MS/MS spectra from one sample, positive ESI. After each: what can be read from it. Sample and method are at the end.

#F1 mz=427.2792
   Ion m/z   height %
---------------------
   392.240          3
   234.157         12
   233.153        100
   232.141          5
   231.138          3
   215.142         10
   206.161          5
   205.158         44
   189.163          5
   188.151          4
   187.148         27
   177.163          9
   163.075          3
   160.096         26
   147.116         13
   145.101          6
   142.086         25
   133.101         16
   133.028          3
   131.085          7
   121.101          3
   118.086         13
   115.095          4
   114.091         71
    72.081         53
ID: Level 3: related to the [M+NH4]+ ion of Purpuride, CC(=O)NC(C(=O)OC1CCC(C)(C)C2CCC3=C(COC3=O)C12C)C(C)C, with +H2O (+18.0106 Da). Ion formula C22H39N2O6+. Treat the relationship as a lead only. Retention 534 s.
Fragment ions: m/z 72.081 C4H10N+; m/z 114.091 C6H12NO+; m/z 118.086 C5H12NO2+; m/z 121.101 C9H13+; m/z 131.085 C10H11+; m/z 133.101 C10H13+; m/z 142.086 C7H12NO2+; m/z 145.101 C11H13+; m/z 147.116 C11H15+; m/z 160.096 C7H14NO3+; m/z 163.075 C10H11O2+; m/z 187.148 C14H19+; m/z 189.163 C14H21+; m/z 205.158 C14H21O+; m/z 215.142 C15H19O+; m/z 233.153 C15H21O2+ loss of C7H18N2O4

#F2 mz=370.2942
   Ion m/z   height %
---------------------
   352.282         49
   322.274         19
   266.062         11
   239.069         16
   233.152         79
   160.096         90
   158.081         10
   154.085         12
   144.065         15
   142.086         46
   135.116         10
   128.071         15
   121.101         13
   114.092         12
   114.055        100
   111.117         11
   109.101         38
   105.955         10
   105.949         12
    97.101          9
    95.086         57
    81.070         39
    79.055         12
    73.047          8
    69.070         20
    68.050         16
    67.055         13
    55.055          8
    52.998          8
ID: Composition C21H40NO4+; not identified further. Retention 536 s.
Fragment ions: m/z 55.055 C4H7+; m/z 67.055 C5H7+; m/z 68.050 C4H6N+; m/z 69.070 C5H9+; m/z 79.055 C6H7+; m/z 81.070 C6H9+; m/z 95.086 C7H11+; m/z 97.101 C7H13+; m/z 109.101 C8H13+; m/z 111.117 C8H15+; m/z 114.055 C5H8NO2+; m/z 114.092 C6H12NO+; m/z 121.101 C9H13+; m/z 128.071 C6H10NO2+; m/z 135.116 C10H15+; m/z 142.086 C7H12NO2+; m/z 144.065 C6H10NO3+; m/z 154.085 C8H12NO2+; m/z 158.081 C7H12NO3+; m/z 160.096 C7H14NO3+; m/z 322.274 C20H36NO2+ loss of CH4O2

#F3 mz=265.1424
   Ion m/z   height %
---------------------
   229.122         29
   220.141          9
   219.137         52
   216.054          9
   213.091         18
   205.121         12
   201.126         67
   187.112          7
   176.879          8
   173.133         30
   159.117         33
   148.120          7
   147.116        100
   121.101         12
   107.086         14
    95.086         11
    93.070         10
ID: C15H21O4+; most likely C15H20O4 as [M+H]+. No structure assigned. Likely class: Prenol lipids. Retention 538 s.
Fragment ions: m/z 93.070 C7H9+ loss of C8H12O4; m/z 95.086 C7H11+ loss of C8H10O4; m/z 107.086 C8H11+ loss of C7H10O4; m/z 121.101 C9H13+ loss of C6H8O4; m/z 147.116 C11H15+ loss of C4H6O4; m/z 159.117 C12H15+ loss of C3H6O4; m/z 173.133 C13H17+ loss of C2H4O4; m/z 187.112 C13H15O+ loss of C2H6O3; m/z 213.091 C14H13O2+ loss of CH8O2; m/z 219.137 C14H19O2+ loss of CH2O2; m/z 229.122 C15H17O2+ loss of 2 H2O
Possible structures for C15H20O4 [M+H]+ (probability): C=C1C(=O)OCC1CC=C(C)CC1CC(C)C(=O)O1 36%; Leptosphin B, C=CC1=C(C2COC(=O)C2CC(=O)O)CC(C)(C)C1 4%; none of these 60%

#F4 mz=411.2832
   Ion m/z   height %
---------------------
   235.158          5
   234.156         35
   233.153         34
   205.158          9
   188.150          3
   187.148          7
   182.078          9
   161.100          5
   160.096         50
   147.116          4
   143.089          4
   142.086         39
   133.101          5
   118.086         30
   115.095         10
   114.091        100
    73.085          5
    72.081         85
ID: C22H39N2O5+; most likely C22H35NO5 as [M+NH4]+. No structure assigned. Retention 539 s.
Fragment ions: m/z 72.081 C4H10N+; m/z 114.091 C6H12NO+; m/z 118.086 C5H12NO2+; m/z 133.101 C10H13+; m/z 142.086 C7H12NO2+; m/z 160.096 C7H14NO3+; m/z 187.148 C14H19+; m/z 205.158 C14H21O+; m/z 233.153 C15H21O2+ loss of C7H18N2O3
Possible structures for C22H35NO5 [M+NH4]+ (probability): CC(=O)NC(C(=O)OC1CCC(C)(C)C2CCC3C(=O)OCC3C12C)C(C)C (in silico) 18%; none of these 82%

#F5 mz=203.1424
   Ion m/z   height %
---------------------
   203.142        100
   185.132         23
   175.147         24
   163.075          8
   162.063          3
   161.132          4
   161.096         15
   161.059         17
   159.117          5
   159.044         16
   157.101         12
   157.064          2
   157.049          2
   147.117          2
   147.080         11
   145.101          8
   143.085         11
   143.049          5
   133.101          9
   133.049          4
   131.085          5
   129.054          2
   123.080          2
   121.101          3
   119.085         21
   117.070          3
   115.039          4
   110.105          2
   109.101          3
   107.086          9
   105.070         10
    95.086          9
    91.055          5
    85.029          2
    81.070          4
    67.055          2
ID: Composition C14H19O+; not identified further. Retention 542 s.
Fragment ions: m/z 67.055 C5H7+ loss of C9H12O; m/z 81.070 C6H9+ loss of C8H10O; m/z 91.055 C7H7+ loss of C7H12O; m/z 95.086 C7H11+ loss of C7H8O; m/z 105.070 C8H9+ loss of C6H10O; m/z 107.086 C8H11+ loss of C6H8O; m/z 109.101 C8H13+ loss of C6H6O; m/z 117.070 C9H9+ loss of C5H10O; m/z 119.085 C9H11+ loss of C5H8O; m/z 121.101 C9H13+ loss of C5H6O; m/z 123.080 C8H11O+ loss of C6H8; m/z 131.085 C10H11+ loss of C4H8O; m/z 133.101 C10H13+ loss of C4H6O; m/z 143.085 C11H11+ loss of C3H8O; m/z 145.101 C11H13+ loss of C3H6O; m/z 147.080 C10H11O+ loss of C4H8; m/z 147.117 C11H15+ loss of C3H4O; m/z 157.101 C12H13+ loss of C2H6O; m/z 159.117 C12H15+ loss of C2H4O; m/z 161.096 C11H13O+ loss of C3H6; m/z 161.132 C12H17+ loss of C2H2O; m/z 175.147 C13H19+ loss of CO; m/z 185.132 C14H17+ loss of H2O; m/z 203.142 C14H19O+ (precursor)

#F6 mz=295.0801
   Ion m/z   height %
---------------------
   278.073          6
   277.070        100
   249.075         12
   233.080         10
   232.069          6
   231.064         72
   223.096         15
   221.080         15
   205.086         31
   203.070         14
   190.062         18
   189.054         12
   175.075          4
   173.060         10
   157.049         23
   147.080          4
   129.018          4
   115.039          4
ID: C14H15O7+; most likely C14H14O7 as [M+H]+. No structure assigned. Retention 544 s.
Fragment ions: m/z 147.080 C10H11O+ loss of C4H4O6; m/z 157.049 C7H9O4+ loss of C7H6O3; m/z 173.060 C11H9O2+ loss of C3H6O5; m/z 175.075 C11H11O2+ loss of C3H4O5; m/z 189.054 C11H9O3+ loss of C3H6O4; m/z 190.062 C11H10O3+•; m/z 203.070 C12H11O3+ loss of C2H4O4; m/z 205.086 C12H13O3+ loss of C2H2O4; m/z 221.080 C12H13O4+ loss of C2H2O3; m/z 223.096 C12H15O4+ loss of C2O3; m/z 231.064 C13H11O4+ loss of CH2O2 + H2O; m/z 233.080 C13H13O4+ loss of CH2O3; m/z 249.075 C13H13O5+ loss of CH2O2; m/z 277.070 C14H13O6+ loss of H2O

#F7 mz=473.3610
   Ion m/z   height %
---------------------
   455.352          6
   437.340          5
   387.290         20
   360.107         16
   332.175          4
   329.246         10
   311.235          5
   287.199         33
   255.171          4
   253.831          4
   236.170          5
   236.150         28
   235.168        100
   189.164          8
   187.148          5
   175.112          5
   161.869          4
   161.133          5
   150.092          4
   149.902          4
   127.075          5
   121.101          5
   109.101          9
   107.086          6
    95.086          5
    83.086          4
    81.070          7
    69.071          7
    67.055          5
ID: Composition C30H49O4+; not identified further. Retention 546 s.
Fragment ions: m/z 67.055 C5H7+; m/z 69.071 C5H9+; m/z 81.070 C6H9+; m/z 83.086 C6H11+; m/z 95.086 C7H11+; m/z 107.086 C8H11+; m/z 109.101 C8H13+; m/z 121.101 C9H13+; m/z 127.075 C7H11O2+; m/z 161.133 C12H17+; m/z 175.112 C12H15O+; m/z 187.148 C14H19+; m/z 189.164 C14H21+; m/z 235.168 C15H23O2+; m/z 287.199 C19H27O2+ loss of C11H22O2; m/z 329.246 C22H33O2+ loss of C8H16O2; m/z 387.290 C25H39O3+ loss of C5H10O; m/z 437.340 C30H45O2+ loss of 2 H2O; m/z 455.352 C30H47O3+ loss of H2O

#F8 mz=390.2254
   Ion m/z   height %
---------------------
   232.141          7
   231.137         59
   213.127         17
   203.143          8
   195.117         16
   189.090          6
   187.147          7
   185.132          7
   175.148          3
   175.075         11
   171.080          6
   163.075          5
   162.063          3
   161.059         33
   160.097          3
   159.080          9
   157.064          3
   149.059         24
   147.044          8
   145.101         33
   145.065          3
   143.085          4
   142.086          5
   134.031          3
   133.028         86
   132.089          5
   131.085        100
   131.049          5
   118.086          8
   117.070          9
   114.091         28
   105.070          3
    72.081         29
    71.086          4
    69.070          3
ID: Composition C22H32NO5+; not identified further. Retention 549 s.
Fragment ions: m/z 72.081 C4H10N+; m/z 114.091 C6H12NO+; m/z 117.070 C9H9+; m/z 118.086 C5H12NO2+; m/z 131.049 C9H7O+; m/z 131.085 C10H11+; m/z 133.028 C8H5O2+; m/z 142.086 C7H12NO2+; m/z 143.085 C11H11+; m/z 145.101 C11H13+; m/z 147.044 C9H7O2+; m/z 149.059 C9H9O2+; m/z 159.080 C11H11O+; m/z 161.059 C10H9O2+; m/z 163.075 C10H11O2+; m/z 171.080 C12H11O+; m/z 175.075 C11H11O2+; m/z 185.132 C14H17+; m/z 187.147 C14H19+; m/z 189.090 C12H13O2+; m/z 195.117 C15H15+ loss of C7H17NO5; m/z 203.143 C14H19O+ loss of C8H13NO4; m/z 213.127 C15H17O+ loss of C7H15NO4; m/z 231.137 C15H19O2+ loss of C7H13NO3

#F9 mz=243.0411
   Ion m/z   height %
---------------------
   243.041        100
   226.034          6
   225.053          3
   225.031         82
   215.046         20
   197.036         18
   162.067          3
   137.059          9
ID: C11H12ClO4+; most likely C11H11ClO4 as [M+H]+. No structure assigned. Retention 549 s.
Fragment ions: m/z 137.059 C8H9O2+ loss of C3H3ClO2; m/z 197.036 C10H10ClO2+ loss of CH2O2; m/z 215.046 C10H12ClO3+ loss of CO; m/z 225.031 C11H10ClO3+ loss of H2O; m/z 243.041 C11H12ClO4+ (precursor)

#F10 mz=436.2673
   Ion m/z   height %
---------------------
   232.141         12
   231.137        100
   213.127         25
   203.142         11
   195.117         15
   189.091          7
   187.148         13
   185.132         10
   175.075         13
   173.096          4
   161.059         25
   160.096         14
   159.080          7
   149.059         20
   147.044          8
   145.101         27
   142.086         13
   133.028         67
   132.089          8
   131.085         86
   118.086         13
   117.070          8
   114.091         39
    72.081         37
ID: Level 3: related to the [M+H]+ ion of Berkedrimane B, CC(=O)NC(C(=O)OC1CCC(C)(C)C2CC=C3C(=O)OCC3(O)C12C)C(C)C, with +C2H4 (+28.0313 Da). Formula C24H37NO6, [M+H]+. The link is tentative. Retention 550 s.
Fragment ions: m/z 72.081 C4H10N+; m/z 114.091 C6H12NO+; m/z 117.070 C9H9+; m/z 118.086 C5H12NO2+; m/z 131.085 C10H11+; m/z 133.028 C8H5O2+; m/z 142.086 C7H12NO2+; m/z 145.101 C11H13+; m/z 147.044 C9H7O2+; m/z 149.059 C9H9O2+; m/z 159.080 C11H11O+; m/z 160.096 C7H14NO3+; m/z 161.059 C10H9O2+; m/z 173.096 C12H13O+; m/z 175.075 C11H11O2+; m/z 185.132 C14H17+; m/z 187.148 C14H19+; m/z 189.091 C12H13O2+; m/z 195.117 C15H15+; m/z 203.142 C14H19O+; m/z 213.127 C15H17O+; m/z 231.137 C15H19O2+

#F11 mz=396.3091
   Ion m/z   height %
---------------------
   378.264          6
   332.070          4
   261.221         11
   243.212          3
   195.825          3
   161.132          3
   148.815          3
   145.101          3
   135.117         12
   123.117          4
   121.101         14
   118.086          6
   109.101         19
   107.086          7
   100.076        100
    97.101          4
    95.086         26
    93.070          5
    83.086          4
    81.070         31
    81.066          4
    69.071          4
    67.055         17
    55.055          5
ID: Composition C23H42NO4+; not identified further. Retention 557 s.
Fragment ions: m/z 55.055 C4H7+; m/z 67.055 C5H7+; m/z 81.070 C6H9+; m/z 93.070 C7H9+; m/z 95.086 C7H11+; m/z 100.076 C5H10NO+; m/z 107.086 C8H11+; m/z 109.101 C8H13+; m/z 118.086 C5H12NO2+; m/z 121.101 C9H13+; m/z 135.117 C10H15+; m/z 261.221 C18H29O+ loss of C5H13NO3

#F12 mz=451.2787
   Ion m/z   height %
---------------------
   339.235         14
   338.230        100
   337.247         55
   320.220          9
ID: Not annotated. Retention 560 s.

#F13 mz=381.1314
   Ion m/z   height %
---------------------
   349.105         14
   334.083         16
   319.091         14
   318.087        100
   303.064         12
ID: Ion formula probably C22H21O6+. Retention 561 s.
Fragment ions: m/z 303.064 C19H11O4+ loss of C3H10O2; m/z 318.087 C20H14O4+•; m/z 334.083 C20H14O5+•; m/z 349.105 C21H17O5+ loss of CH4O

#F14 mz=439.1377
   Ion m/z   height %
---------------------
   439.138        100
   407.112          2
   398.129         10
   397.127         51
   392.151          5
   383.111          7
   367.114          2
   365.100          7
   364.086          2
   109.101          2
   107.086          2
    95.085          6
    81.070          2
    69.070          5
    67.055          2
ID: C24H23O8+; most likely C24H22O8 as [M+H]+. No structure assigned. Retention 564 s.
Fragment ions: m/z 69.070 C5H9+; m/z 81.070 C6H9+; m/z 95.085 C7H11+; m/z 383.111 C21H19O7+ loss of C3H4O; m/z 397.127 C22H21O7+ loss of C2H2O; m/z 407.112 C23H19O7+ loss of CH4O; m/z 439.138 C24H23O8+ (precursor)
Possible structures for C24H22O8 [M+H]+ (probability): Kotanin, COc1cc(C)c2c(OC)cc(=O)oc2c1-c1c(OC)cc(C)c2c(OC)cc(=O)oc12 30%; COc1cc2oc(=O)cc(OC)c2c(C)c1-c1c(OC)cc(C)c2c(OC)cc(=O)oc12 4%; none of these 66%

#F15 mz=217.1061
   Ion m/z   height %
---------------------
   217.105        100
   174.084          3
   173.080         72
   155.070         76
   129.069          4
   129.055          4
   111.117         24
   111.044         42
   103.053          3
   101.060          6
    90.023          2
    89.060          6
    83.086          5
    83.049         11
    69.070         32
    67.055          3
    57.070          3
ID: No confident match or formula. Retention 565 s.

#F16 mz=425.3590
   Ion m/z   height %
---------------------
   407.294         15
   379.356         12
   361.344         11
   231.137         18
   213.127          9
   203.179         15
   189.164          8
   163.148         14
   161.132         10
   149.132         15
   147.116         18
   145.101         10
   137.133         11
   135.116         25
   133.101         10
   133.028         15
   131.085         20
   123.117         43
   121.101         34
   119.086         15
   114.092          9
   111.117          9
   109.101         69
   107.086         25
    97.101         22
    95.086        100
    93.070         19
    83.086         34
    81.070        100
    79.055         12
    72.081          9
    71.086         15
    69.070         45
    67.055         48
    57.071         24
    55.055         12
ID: Level 3: related to MG 24:1, with -CH4 (-16.0313 Da). Formula C26H48O4, [M+H]+. The scaffold is a hypothesis. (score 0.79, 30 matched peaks). Retention 572 s.
Fragment ions: m/z 55.055 C4H7+; m/z 57.071 C4H9+; m/z 67.055 C5H7+; m/z 69.070 C5H9+; m/z 71.086 C5H11+; m/z 79.055 C6H7+; m/z 81.070 C6H9+; m/z 83.086 C6H11+; m/z 93.070 C7H9+; m/z 95.086 C7H11+; m/z 97.101 C7H13+; m/z 107.086 C8H11+; m/z 109.101 C8H13+; m/z 111.117 C8H15+; m/z 119.086 C9H11+; m/z 121.101 C9H13+; m/z 123.117 C9H15+; m/z 131.085 C10H11+; m/z 133.101 C10H13+; m/z 135.116 C10H15+; m/z 137.133 C10H17+; m/z 145.101 C11H13+; m/z 147.116 C11H15+; m/z 149.132 C11H17+; m/z 161.132 C12H17+; m/z 163.148 C12H19+; m/z 189.164 C14H21+; m/z 203.179 C15H23+

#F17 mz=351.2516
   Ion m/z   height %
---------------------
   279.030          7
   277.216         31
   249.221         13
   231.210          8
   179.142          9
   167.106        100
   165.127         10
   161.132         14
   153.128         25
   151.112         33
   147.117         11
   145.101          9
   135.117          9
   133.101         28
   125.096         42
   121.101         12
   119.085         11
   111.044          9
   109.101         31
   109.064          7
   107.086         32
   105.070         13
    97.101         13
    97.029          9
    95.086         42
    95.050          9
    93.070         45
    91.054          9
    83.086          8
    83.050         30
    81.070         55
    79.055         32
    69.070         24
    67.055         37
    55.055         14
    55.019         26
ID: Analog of FA 18:3;O; mass difference +56.0262, +C3H4O. Likely C21H34O4, observed as [M+H]+. The scaffold is a hypothesis. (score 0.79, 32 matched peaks). Retention 577 s.
Fragment ions: m/z 55.055 C4H7+; m/z 67.055 C5H7+; m/z 69.070 C5H9+; m/z 79.055 C6H7+; m/z 81.070 C6H9+; m/z 83.050 C5H7O+; m/z 83.086 C6H11+; m/z 91.054 C7H7+; m/z 93.070 C7H9+; m/z 95.050 C6H7O+; m/z 95.086 C7H11+; m/z 97.101 C7H13+; m/z 105.070 C8H9+; m/z 107.086 C8H11+; m/z 109.064 C7H9O+; m/z 109.101 C8H13+; m/z 119.085 C9H11+; m/z 121.101 C9H13+; m/z 125.096 C8H13O+; m/z 133.101 C10H13+; m/z 135.117 C10H15+; m/z 147.117 C11H15+; m/z 151.112 C10H15O+; m/z 153.128 C10H17O+ loss of C11H18O3; m/z 161.132 C12H17+ loss of C9H18O4; m/z 165.127 C11H17O+ loss of C10H18O3; m/z 167.106 C10H15O2+ loss of C11H20O2; m/z 179.142 C12H19O+ loss of C9H16O3; m/z 249.221 C17H29O+ loss of C4H6O3; m/z 277.216 C18H29O2+ loss of C3H6O2

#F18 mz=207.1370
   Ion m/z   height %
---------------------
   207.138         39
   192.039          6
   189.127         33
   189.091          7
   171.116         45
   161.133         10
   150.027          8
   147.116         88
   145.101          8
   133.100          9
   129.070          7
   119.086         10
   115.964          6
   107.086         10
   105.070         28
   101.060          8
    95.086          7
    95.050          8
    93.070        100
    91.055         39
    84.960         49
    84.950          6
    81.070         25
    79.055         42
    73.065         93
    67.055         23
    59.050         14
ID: Composition C13H19O2+; not identified further. Retention 581 s.
Fragment ions: m/z 59.050 C3H7O+ loss of C10H12O; m/z 67.055 C5H7+ loss of C8H12O2; m/z 73.065 C4H9O+ loss of C9H10O; m/z 79.055 C6H7+ loss of C7H12O2; m/z 81.070 C6H9+ loss of C7H10O2; m/z 91.055 C7H7+ loss of C6H12O2; m/z 93.070 C7H9+ loss of C6H10O2; m/z 95.050 C6H7O+ loss of C7H12O; m/z 95.086 C7H11+ loss of C6H8O2; m/z 101.060 C5H9O2+ loss of C8H10; m/z 105.070 C8H9+ loss of C5H10O2; m/z 107.086 C8H11+ loss of C5H8O2; m/z 119.086 C9H11+ loss of C4H8O2; m/z 129.070 C10H9+ loss of C3H10O2; m/z 133.100 C10H13+ loss of C3H6O2; m/z 145.101 C11H13+ loss of C2H6O2; m/z 147.116 C11H15+ loss of C2H4O2; m/z 161.133 C12H17+ loss of CH2O2; m/z 171.116 C13H15+ loss of 2 H2O; m/z 189.127 C13H17O+ loss of H2O; m/z 207.138 C13H19O2+ (precursor)

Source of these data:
Listed for the study as a whole: Bacteria, Fungi
MS platform: Q Exactive Plus
Study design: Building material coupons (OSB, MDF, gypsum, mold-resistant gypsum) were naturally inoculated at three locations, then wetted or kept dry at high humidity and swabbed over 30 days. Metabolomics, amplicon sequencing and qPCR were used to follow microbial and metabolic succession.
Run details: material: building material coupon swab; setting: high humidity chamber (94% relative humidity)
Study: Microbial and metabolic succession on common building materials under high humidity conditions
Tags: metabolomics, built environment
